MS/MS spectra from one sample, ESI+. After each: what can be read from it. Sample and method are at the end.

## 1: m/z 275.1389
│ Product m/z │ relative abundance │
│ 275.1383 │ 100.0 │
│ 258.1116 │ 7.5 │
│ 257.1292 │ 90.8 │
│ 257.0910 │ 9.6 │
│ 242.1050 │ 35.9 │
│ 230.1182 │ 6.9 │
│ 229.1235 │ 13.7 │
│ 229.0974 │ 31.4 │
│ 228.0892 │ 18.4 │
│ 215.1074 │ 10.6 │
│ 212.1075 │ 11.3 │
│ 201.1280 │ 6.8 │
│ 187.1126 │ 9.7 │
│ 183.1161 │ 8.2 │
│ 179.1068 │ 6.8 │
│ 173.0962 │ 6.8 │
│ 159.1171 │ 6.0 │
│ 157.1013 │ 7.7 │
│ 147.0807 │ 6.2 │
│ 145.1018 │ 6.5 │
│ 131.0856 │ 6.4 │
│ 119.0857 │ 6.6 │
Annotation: Ion C15H19N2O3+, likely [M+H]+ of C15H18N2O3; structure open. (p = 0.72). Eluted at 291 s.
Peak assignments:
119.0857 C9H11+
131.0856 C10H11+
145.1018 C11H13+
147.0807 C10H11O+
157.1013 C12H13+
159.1171 C12H15+
173.0962 C12H13O+
179.1068 C11H15O2+ (C4H4N2O lost)
187.1126 C13H15O+ (C2H4N2O2 lost)
201.1280 C14H17O+ (CH2N2O2 lost)
212.1075 C14H14NO+ (CH5NO2 lost)
215.1074 C14H15O2+ (CH4N2O lost)
228.0892 C13H12N2O2+•
229.0974 C13H13N2O2+ (C2H6O lost)
230.1182 C14H16NO2+ (CH3NO lost)
242.1050 C14H14N2O2+•
257.1292 C15H17N2O2+ (H2O lost)
275.1383 precursor

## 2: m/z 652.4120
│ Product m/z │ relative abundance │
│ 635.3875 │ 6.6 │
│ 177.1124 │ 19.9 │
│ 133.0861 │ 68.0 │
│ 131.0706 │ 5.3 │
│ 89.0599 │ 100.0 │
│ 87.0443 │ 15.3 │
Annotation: C28H58O15, [M+NH4]+: HO-PEG14-OH or an isomer (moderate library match). OCCOCCOCCOCCOCCOCCOCCOCCOCCOCCOCCOCCOCCOCCO. Eluted at 286 s.
Peak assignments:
87.0443 C4H7O2+
89.0599 C4H9O2+
131.0706 C6H11O3+
133.0861 C6H13O3+
177.1124 C8H17O4+
635.3875 C28H59O15+ (NH3 lost)

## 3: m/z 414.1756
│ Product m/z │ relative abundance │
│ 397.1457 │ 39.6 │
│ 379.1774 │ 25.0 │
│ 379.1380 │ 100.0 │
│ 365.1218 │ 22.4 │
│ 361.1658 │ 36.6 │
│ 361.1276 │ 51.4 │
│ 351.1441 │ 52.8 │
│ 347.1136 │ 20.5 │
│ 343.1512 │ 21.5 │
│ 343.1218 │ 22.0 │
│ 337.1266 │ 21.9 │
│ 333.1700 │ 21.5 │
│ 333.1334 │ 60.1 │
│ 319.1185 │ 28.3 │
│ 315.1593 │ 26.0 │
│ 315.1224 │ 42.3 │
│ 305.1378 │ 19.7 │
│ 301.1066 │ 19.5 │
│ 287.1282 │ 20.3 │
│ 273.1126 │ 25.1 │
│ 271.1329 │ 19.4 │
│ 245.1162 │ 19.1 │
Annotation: Ion C19H28NO9+, likely [M+NH4]+ of C19H24O9; structure open. (p = 0.97). Eluted at 290 s.
Peak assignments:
271.1329 C17H19O3+
273.1126 C16H17O4+
287.1282 C17H19O4+
301.1066 C17H17O5+
305.1378 C17H21O5+
315.1224 C18H19O5+ (CH9NO4 lost)
319.1185 C17H19O6+ (C2H9NO3 lost)
333.1334 C18H21O6+ (CH7NO3 lost)
347.1136 C18H19O7+ (CH9NO2 lost)
351.1441 C18H23O7+ (CH5NO2 lost)
361.1276 C19H21O7+ (2 H2O + NH3 lost)
379.1380 C19H23O8+ (H2O + NH3 lost)

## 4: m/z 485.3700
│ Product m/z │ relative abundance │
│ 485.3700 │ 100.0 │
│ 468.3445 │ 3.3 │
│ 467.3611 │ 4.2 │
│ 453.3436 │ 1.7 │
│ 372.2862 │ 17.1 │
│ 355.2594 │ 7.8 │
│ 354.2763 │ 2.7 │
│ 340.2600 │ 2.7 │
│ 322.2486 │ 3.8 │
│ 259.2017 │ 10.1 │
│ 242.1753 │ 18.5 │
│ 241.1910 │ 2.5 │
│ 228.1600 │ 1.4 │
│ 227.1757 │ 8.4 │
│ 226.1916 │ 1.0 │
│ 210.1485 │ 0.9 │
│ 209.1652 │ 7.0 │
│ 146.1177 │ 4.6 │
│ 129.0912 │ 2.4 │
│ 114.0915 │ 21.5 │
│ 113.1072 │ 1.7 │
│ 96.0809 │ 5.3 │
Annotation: Ion C25H49N4O5+, likely [M+H]+ of C25H48N4O5; structure open. (p = 1.00). Eluted at 285 s.
Structure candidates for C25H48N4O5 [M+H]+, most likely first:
COC(=O)CCCCCNC(=O)CCCCCNC(=O)CCCCCNC(=O)CCCCCN (in silico) (21%)
none of these (79%)
Peak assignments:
96.0809 C6H10N+
113.1072 C6H13N2+
114.0915 C6H12NO+
129.0912 C7H13O2+
146.1177 C7H16NO2+
209.1652 C12H21N2O+
210.1485 C12H20NO2+
226.1916 C12H24N3O+
227.1757 C12H23N2O2+
228.1600 C12H22NO3+
241.1910 C13H25N2O2+
242.1753 C13H24NO3+
259.2017 C13H27N2O3+
322.2486 C18H32N3O2+
340.2600 C18H34N3O3+
354.2763 C19H36N3O3+
355.2594 C19H35N2O4+
372.2862 C19H38N3O4+
453.3436 C24H45N4O4+ (CH4O lost)
467.3611 C25H47N4O4+ (H2O lost)
468.3445 C25H46N3O5+ (NH3 lost)
485.3700 precursor

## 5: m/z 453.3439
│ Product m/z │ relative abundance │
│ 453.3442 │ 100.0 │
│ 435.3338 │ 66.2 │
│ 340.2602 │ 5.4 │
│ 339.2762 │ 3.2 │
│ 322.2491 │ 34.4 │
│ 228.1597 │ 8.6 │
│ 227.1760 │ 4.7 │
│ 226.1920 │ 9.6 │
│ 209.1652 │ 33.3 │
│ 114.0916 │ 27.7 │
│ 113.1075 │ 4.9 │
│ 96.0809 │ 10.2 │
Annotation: The ion is C24H45N4O4+. (p = 0.99). Eluted at 268 s.
Peak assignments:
96.0809 C6H10N+
113.1075 C6H13N2+
114.0916 C6H12NO+
209.1652 C12H21N2O+
226.1920 C12H24N3O+
227.1760 C12H23N2O2+
228.1597 C12H22NO3+
322.2491 C18H32N3O2+
339.2762 C18H35N4O2+
340.2602 C18H34N3O3+
435.3338 C24H43N4O3+ (H2O lost)
453.3442 precursor

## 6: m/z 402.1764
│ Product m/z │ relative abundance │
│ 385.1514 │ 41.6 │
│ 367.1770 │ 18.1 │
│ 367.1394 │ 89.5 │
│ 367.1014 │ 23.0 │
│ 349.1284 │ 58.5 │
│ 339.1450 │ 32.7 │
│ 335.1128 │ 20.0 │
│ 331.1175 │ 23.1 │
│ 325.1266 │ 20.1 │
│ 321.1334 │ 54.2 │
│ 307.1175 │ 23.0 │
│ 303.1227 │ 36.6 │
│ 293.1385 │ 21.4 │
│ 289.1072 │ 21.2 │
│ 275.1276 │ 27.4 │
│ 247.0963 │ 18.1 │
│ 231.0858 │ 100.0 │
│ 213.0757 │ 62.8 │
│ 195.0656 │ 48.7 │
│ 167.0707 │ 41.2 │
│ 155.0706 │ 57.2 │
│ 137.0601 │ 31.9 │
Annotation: Ion C18H28NO9+, likely [M+NH4]+ of C18H24O9; structure open. (p = 0.98). Eluted at 275 s.
Peak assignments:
137.0601 C8H9O2+
155.0706 C8H11O3+
167.0707 C9H11O3+
195.0656 C10H11O4+
213.0757 C10H13O5+
231.0858 C10H15O6+
275.1276 C16H19O4+
289.1072 C16H17O5+
293.1385 C16H21O5+
303.1227 C17H19O5+ (CH9NO4 lost)
307.1175 C16H19O6+ (C2H9NO3 lost)
321.1334 C17H21O6+ (CH7NO3 lost)
331.1175 C18H19O6+ (H9NO3 lost)
335.1128 C17H19O7+ (CH9NO2 lost)
339.1450 C17H23O7+ (CH5NO2 lost)
349.1284 C18H21O7+ (2 H2O + NH3 lost)
367.1394 C18H23O8+ (H2O + NH3 lost)
385.1514 C18H25O9+ (NH3 lost)

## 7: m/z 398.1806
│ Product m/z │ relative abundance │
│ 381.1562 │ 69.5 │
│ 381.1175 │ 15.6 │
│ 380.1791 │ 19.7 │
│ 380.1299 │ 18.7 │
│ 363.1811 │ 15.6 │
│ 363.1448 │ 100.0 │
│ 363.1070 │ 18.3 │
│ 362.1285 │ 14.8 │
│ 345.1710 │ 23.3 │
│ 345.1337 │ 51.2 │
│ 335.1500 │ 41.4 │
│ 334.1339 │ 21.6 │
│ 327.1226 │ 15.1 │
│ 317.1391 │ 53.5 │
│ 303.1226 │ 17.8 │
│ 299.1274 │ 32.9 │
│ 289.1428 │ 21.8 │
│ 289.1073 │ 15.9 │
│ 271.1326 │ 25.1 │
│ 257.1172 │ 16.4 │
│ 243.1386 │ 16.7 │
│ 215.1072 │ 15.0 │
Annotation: Ion C19H28NO8+, likely [M+NH4]+ of C19H24O8; structure open. (p = 0.95). Eluted at 292 s.
Peak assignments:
215.1072 C14H15O2+
243.1386 C16H19O2+
257.1172 C16H17O3+
271.1326 C17H19O3+
289.1073 C16H17O5+
289.1428 C17H21O4+
299.1274 C18H19O4+ (CH9NO4 lost)
303.1226 C17H19O5+ (C2H9NO3 lost)
317.1391 C18H21O5+ (CH7NO3 lost)
327.1226 C19H19O5+ (H9NO3 lost)
335.1500 C18H23O6+ (CH5NO2 lost)
345.1337 C19H21O6+ (2 H2O + NH3 lost)
363.1448 C19H23O7+ (H2O + NH3 lost)
381.1562 C19H25O8+ (NH3 lost)

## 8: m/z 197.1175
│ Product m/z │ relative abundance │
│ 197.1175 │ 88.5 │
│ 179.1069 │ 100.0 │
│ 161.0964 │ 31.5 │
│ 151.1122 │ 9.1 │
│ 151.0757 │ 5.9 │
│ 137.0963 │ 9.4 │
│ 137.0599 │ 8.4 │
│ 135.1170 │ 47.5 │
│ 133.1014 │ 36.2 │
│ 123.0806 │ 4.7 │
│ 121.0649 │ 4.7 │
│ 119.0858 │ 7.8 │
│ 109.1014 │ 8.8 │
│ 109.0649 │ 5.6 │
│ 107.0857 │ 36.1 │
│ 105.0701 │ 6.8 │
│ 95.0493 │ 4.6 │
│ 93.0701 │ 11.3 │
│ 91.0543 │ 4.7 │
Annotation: Putatively Loliolide (C11H16O3, [M+H]+): CC1(C)CC(O)CC2(C)OC(=O)C=C12. Eluted at 275 s.
Peak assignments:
91.0543 C7H7+
93.0701 C7H9+
95.0493 C6H7O+
105.0701 C8H9+ (C3H8O3 lost)
107.0857 C8H11+ (C3H6O3 lost)
109.0649 C7H9O+ (C4H8O2 lost)
109.1014 C8H13+ (C3H4O3 lost)
119.0858 C9H11+ (C2H6O3 lost)
121.0649 C8H9O+ (C3H8O2 lost)
123.0806 C8H11O+ (C3H6O2 lost)
133.1014 C10H13+ (CH2O2 + H2O lost)
135.1170 C10H15+ (CH2O3 lost)
137.0599 C8H9O2+ (C3H8O lost)
137.0963 C9H13O+ (C2H4O2 lost)
151.0757 C9H11O2+ (C2H6O lost)
151.1122 C10H15O+ (CH2O2 lost)
161.0964 C11H13O+ (2 H2O lost)
179.1069 C11H15O2+ (H2O lost)
197.1175 precursor

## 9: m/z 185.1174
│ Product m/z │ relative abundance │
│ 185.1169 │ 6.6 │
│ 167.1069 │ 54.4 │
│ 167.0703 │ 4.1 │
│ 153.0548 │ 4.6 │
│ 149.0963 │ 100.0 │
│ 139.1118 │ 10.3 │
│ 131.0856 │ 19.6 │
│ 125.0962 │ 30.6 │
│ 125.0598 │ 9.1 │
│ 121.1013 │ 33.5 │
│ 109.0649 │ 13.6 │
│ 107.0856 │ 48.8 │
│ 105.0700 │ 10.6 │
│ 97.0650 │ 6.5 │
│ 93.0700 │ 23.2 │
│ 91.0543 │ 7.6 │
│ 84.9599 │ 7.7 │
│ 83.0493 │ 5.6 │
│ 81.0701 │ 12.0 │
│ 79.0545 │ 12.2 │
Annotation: The ion is C10H17O3+. (p = 1.00). Eluted at 298 s.
Peak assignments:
79.0545 C6H7+
81.0701 C6H9+
83.0493 C5H7O+
91.0543 C7H7+ (C3H10O3 lost)
93.0700 C7H9+ (C3H8O3 lost)
97.0650 C6H9O+ (C4H8O2 lost)
105.0700 C8H9+ (C2H8O3 lost)
107.0856 C8H11+ (C2H6O3 lost)
109.0649 C7H9O+ (C3H8O2 lost)
121.1013 C9H13+ (CH2O2 + H2O lost)
125.0598 C7H9O2+ (C3H8O lost)
125.0962 C8H13O+ (C2H4O2 lost)
131.0856 C10H11+ (3 H2O lost)
139.1118 C9H15O+ (CH2O2 lost)
149.0963 C10H13O+ (2 H2O lost)
167.1069 C10H15O2+ (H2O lost)
185.1169 precursor

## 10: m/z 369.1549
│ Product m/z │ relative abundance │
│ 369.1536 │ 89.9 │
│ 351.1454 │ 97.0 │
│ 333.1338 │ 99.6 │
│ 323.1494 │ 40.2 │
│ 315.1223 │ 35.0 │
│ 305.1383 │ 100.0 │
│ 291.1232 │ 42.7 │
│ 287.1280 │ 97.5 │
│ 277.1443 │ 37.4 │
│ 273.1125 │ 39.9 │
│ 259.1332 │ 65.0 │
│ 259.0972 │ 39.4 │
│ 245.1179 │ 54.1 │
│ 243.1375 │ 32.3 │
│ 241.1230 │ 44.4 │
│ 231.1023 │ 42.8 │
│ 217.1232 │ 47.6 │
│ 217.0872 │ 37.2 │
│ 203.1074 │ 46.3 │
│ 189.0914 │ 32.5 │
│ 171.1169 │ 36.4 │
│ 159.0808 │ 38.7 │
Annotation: Ion C18H25O8+, likely [M+H]+ of C18H24O8; structure open. (p = 0.96). Eluted at 297 s.
Peak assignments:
159.0808 C11H11O+
171.1169 C13H15+
189.0914 C12H13O2+
203.1074 C13H15O2+
217.0872 C13H13O3+
217.1232 C14H17O2+
231.1023 C14H15O3+
241.1230 C16H17O2+
243.1375 C16H19O2+
245.1179 C15H17O3+
259.0972 C15H15O4+
259.1332 C16H19O3+
273.1125 C16H17O4+ (C2H8O4 lost)
277.1443 C16H21O4+ (C2H4O4 lost)
287.1280 C17H19O4+ (CH6O4 lost)
291.1232 C16H19O5+ (C2H6O3 lost)
305.1383 C17H21O5+ (CH2O2 + H2O lost)
315.1223 C18H19O5+ (3 H2O lost)
323.1494 C17H23O6+ (CH2O2 lost)
333.1338 C18H21O6+ (2 H2O lost)
351.1454 C18H23O7+ (H2O lost)
369.1536 precursor

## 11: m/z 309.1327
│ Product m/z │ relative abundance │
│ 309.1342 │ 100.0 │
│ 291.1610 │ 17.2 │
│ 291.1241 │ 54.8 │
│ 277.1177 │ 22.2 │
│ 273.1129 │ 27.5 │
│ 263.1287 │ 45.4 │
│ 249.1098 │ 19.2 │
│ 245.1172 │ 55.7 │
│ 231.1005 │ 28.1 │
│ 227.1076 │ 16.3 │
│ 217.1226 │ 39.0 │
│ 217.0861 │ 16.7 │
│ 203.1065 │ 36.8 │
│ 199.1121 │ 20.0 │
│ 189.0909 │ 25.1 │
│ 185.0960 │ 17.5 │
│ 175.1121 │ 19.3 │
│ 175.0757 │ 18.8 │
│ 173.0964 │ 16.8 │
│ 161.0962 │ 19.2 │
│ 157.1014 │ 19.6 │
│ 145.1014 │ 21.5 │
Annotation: Ion C16H21O6+, likely [M+H]+ of C16H20O6; structure open. (p = 0.93). Eluted at 289 s.
Peak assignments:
145.1014 C11H13+
157.1014 C12H13+
161.0962 C11H13O+
173.0964 C12H13O+
175.0757 C11H11O2+
175.1121 C12H15O+
185.0960 C13H13O+
189.0909 C12H13O2+
199.1121 C14H15O+
203.1065 C13H15O2+
217.0861 C13H13O3+ (C3H8O3 lost)
217.1226 C14H17O2+ (C2H4O4 lost)
227.1076 C15H15O2+ (CH6O4 lost)
245.1172 C15H17O3+ (CH2O2 + H2O lost)
263.1287 C15H19O4+ (CH2O2 lost)
273.1129 C16H17O4+ (2 H2O lost)
291.1241 C16H19O5+ (H2O lost)
309.1342 precursor

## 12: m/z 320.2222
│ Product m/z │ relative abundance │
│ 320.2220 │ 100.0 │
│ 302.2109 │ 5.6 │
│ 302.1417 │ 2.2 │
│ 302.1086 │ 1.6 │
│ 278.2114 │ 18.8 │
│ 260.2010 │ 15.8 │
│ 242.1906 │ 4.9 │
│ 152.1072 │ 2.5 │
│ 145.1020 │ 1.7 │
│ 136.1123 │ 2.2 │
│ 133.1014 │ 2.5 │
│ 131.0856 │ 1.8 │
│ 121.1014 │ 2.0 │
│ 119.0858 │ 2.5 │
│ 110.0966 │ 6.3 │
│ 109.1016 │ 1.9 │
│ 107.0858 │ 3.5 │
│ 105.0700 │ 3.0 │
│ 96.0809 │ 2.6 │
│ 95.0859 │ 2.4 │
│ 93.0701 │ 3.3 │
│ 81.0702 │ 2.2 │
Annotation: The ion is C19H30NO3+. (p = 1.00). Eluted at 278 s.
Peak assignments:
81.0702 C6H9+
93.0701 C7H9+
95.0859 C7H11+
96.0809 C6H10N+
105.0700 C8H9+
107.0858 C8H11+
109.1016 C8H13+
110.0966 C7H12N+
119.0858 C9H11+
121.1014 C9H13+
131.0856 C10H11+
133.1014 C10H13+
136.1123 C9H14N+
145.1020 C11H13+
152.1072 C9H14NO+
242.1906 C17H24N+ (C2H6O3 lost)
260.2010 C17H26NO+ (C2H4O2 lost)
278.2114 C17H28NO2+ (C2H2O lost)
302.2109 C19H28NO2+ (H2O lost)
320.2220 precursor

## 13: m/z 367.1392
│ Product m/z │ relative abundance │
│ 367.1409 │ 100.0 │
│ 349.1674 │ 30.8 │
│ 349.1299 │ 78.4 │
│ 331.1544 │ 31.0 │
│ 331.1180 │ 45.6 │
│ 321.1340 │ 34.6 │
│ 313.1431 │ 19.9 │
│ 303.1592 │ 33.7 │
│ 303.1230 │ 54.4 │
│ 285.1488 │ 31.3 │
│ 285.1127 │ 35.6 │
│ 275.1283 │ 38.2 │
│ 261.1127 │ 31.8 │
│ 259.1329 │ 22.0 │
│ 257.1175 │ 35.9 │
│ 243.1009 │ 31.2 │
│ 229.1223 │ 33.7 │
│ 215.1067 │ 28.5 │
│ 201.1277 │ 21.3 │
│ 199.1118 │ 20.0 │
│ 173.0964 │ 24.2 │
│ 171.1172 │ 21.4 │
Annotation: The ion is C18H23O8+. (p = 0.99). Eluted at 290 s.
Peak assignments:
171.1172 C13H15+
173.0964 C12H13O+
199.1118 C14H15O+
201.1277 C14H17O+
215.1067 C14H15O2+
229.1223 C15H17O2+
257.1175 C16H17O3+
259.1329 C16H19O3+
261.1127 C15H17O4+
275.1283 C16H19O4+ (C2H4O4 lost)
285.1127 C17H17O4+ (CH6O4 lost)
303.1230 C17H19O5+ (CH2O2 + H2O lost)
321.1340 C17H21O6+ (CH2O2 lost)
331.1180 C18H19O6+ (2 H2O lost)
349.1299 C18H21O7+ (H2O lost)
367.1409 precursor

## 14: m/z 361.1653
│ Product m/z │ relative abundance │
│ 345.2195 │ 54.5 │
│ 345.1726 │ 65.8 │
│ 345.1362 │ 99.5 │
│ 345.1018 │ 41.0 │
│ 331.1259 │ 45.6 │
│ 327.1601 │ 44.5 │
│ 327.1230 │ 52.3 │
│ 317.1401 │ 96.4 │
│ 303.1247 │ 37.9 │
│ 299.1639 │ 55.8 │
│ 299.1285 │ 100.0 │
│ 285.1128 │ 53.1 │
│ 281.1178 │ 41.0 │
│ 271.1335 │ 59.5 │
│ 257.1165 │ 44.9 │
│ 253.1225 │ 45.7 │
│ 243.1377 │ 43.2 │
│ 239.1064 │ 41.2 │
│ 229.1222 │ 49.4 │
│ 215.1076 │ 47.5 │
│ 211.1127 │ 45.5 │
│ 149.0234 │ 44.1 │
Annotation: The ion is C20H25O6+. May be an in-source fragment. (p = 0.95). Eluted at 291 s.
Peak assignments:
149.0234 C8H5O3+
211.1127 C15H15O+
215.1076 C14H15O2+
229.1222 C15H17O2+
239.1064 C16H15O2+
243.1377 C16H19O2+
253.1225 C17H17O2+
271.1335 C17H19O3+ (C3H6O3 lost)
281.1178 C18H17O3+ (C2H8O3 lost)
285.1128 C17H17O4+ (C3H8O2 lost)
299.1285 C18H19O4+ (C2H6O2 lost)
299.1639 C19H23O3+ (CH2O3 lost)
317.1401 C18H21O5+ (C2H4O lost)
327.1230 C19H19O5+ (CH6O lost)

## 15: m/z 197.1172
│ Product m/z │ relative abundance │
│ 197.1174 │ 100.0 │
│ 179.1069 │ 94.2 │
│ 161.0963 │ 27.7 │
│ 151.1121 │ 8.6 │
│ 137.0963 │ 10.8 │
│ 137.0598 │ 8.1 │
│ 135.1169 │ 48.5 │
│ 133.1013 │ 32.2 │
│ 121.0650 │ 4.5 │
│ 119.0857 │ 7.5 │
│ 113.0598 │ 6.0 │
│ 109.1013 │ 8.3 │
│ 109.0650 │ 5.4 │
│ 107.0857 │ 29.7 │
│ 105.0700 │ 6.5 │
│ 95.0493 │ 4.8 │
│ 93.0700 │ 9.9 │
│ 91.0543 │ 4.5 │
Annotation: C11H16O3, seen as [M+H]+. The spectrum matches Loliolide, C1=C2C(C)(C)CC(O)CC2(C)OC1=O (MSI level 2). No standard was run, so an isomer is possible. Eluted at 297 s.
Peak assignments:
91.0543 C7H7+
93.0700 C7H9+
95.0493 C6H7O+
105.0700 C8H9+ (C3H8O3 lost)
107.0857 C8H11+ (C3H6O3 lost)
109.0650 C7H9O+ (C4H8O2 lost)
109.1013 C8H13+ (C3H4O3 lost)
113.0598 C6H9O2+ (C5H8O lost)
119.0857 C9H11+ (C2H6O3 lost)
121.0650 C8H9O+ (C3H8O2 lost)
133.1013 C10H13+ (CH2O2 + H2O lost)
135.1169 C10H15+ (CH2O3 lost)
137.0598 C8H9O2+ (C3H8O lost)
137.0963 C9H13O+ (C2H4O2 lost)
151.1121 C10H15O+ (CH2O2 lost)
161.0963 C11H13O+ (2 H2O lost)
179.1069 C11H15O2+ (H2O lost)
197.1174 precursor

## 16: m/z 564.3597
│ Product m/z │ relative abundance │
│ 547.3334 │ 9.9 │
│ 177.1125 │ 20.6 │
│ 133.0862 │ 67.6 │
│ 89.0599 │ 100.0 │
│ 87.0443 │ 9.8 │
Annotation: dodecaethylene glycol, C24H50O13, [M+NH4]+, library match (level 2). SMILES OCCOCCOCCOCCOCCOCCOCCOCCOCCOCCOCCOCCO. Eluted at 268 s.
Peak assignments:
87.0443 C4H7O2+
89.0599 C4H9O2+ (piece *CCOCCO)
133.0862 C6H13O3+ (piece *CCOCCOCCO)
177.1125 C8H17O4+ (piece *CCOCCOCCOCCO)
547.3334 C24H51O13+ (NH3 lost)

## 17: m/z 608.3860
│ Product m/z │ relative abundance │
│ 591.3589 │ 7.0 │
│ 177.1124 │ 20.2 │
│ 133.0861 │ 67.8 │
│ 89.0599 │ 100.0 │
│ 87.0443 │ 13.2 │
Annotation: Tentative: HO-PEG13-OH (C26H54O14, [M+NH4]+), C(COCCOCCOCCOCCOCCOCCOCCOCCOCCO)OCCOCCOCCO, or a close isomer. Eluted at 277 s.
Peak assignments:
87.0443 C4H7O2+
89.0599 C4H9O2+
133.0861 C6H13O3+
177.1124 C8H17O4+

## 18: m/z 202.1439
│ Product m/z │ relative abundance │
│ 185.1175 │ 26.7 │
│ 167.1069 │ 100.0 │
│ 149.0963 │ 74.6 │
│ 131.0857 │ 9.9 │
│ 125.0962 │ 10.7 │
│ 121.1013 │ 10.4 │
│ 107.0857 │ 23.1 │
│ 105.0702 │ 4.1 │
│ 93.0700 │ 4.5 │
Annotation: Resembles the [M+NH4]+ spectrum of a known compound (CC(C)(O)C1CC=C(CCO)C(O)C1, m/z 218.1751); the precursor differs by -CH4. So [M+NH4]+ of C10H16O3. The link is tentative. Eluted at 298 s.
Peak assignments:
93.0700 C7H9+
105.0702 C8H9+ (C2H11NO3 lost)
107.0857 C8H11+ (C2H9NO3 lost)
121.1013 C9H13+ (CH7NO3 lost)
125.0962 C8H13O+ (C2H7NO2 lost)
131.0857 C10H11+ (H9NO3 lost)
149.0963 C10H13O+ (2 H2O + NH3 lost)
167.1069 C10H15O2+ (H2O + NH3 lost)

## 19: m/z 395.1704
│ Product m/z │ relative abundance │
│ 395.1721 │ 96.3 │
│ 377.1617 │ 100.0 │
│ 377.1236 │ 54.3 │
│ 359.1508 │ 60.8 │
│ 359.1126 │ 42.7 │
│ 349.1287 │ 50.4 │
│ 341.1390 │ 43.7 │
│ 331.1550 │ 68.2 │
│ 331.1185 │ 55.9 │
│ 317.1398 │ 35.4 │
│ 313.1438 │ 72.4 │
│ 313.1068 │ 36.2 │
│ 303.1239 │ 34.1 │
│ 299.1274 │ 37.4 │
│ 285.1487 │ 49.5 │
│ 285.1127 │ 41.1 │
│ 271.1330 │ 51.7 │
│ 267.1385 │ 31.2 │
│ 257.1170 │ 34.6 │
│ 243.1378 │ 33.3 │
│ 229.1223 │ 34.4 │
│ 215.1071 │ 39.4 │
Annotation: Ion C20H27O8+, likely [M+H]+ of C20H26O8; structure open. (p = 0.95). Eluted at 293 s.
Peak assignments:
215.1071 C14H15O2+
229.1223 C15H17O2+
243.1378 C16H19O2+
257.1170 C16H17O3+
267.1385 C18H19O2+
271.1330 C17H19O3+
285.1127 C17H17O4+
285.1487 C18H21O3+
299.1274 C18H19O4+ (C2H8O4 lost)
303.1239 C17H19O5+ (C3H8O3 lost)
313.1068 C18H17O5+ (C2H10O3 lost)
313.1438 C19H21O4+ (CH6O4 lost)
317.1398 C18H21O5+ (C2H6O3 lost)
331.1185 C18H19O6+ (C2H8O2 lost)
331.1550 C19H23O5+ (CH2O2 + H2O lost)
341.1390 C20H21O5+ (3 H2O lost)
349.1287 C18H21O7+ (C2H6O lost)
359.1508 C20H23O6+ (2 H2O lost)
377.1617 C20H25O7+ (H2O lost)
395.1721 precursor

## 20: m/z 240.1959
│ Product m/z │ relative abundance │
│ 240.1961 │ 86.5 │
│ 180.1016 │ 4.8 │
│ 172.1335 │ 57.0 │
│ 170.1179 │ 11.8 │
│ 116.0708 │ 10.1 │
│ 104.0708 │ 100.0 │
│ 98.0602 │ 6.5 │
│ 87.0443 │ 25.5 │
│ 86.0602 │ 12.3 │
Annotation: Ion C14H26NO2+, likely [M+H]+ of C14H25NO2; structure open. (p = 0.93). Eluted at 296 s.
Structure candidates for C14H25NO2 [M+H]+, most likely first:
CC(C)=CCN(CC=C(C)C)CCCC(=O)O (in silico) (11%)
none of these (89%)
Peak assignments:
86.0602 C4H8NO+
87.0443 C4H7O2+
98.0602 C5H8NO+
104.0708 C4H10NO2+
116.0708 C5H10NO2+
170.1179 C9H16NO2+ (C5H10 lost)
172.1335 C9H18NO2+ (C5H8 lost)
240.1961 precursor

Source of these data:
Source given for the study: environmental samples
MS platform: Q-Exactive
Preparation in this study: Dissolved organic matter extracts analysed by untargeted LC-MS/MS on a Q-Exactive instrument.
Study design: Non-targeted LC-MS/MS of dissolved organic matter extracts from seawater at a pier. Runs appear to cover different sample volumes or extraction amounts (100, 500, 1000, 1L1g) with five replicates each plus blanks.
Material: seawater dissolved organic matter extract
Method: Q-Exactive LC-MS/MS
Study: DOM Scripps Pier - 02162016
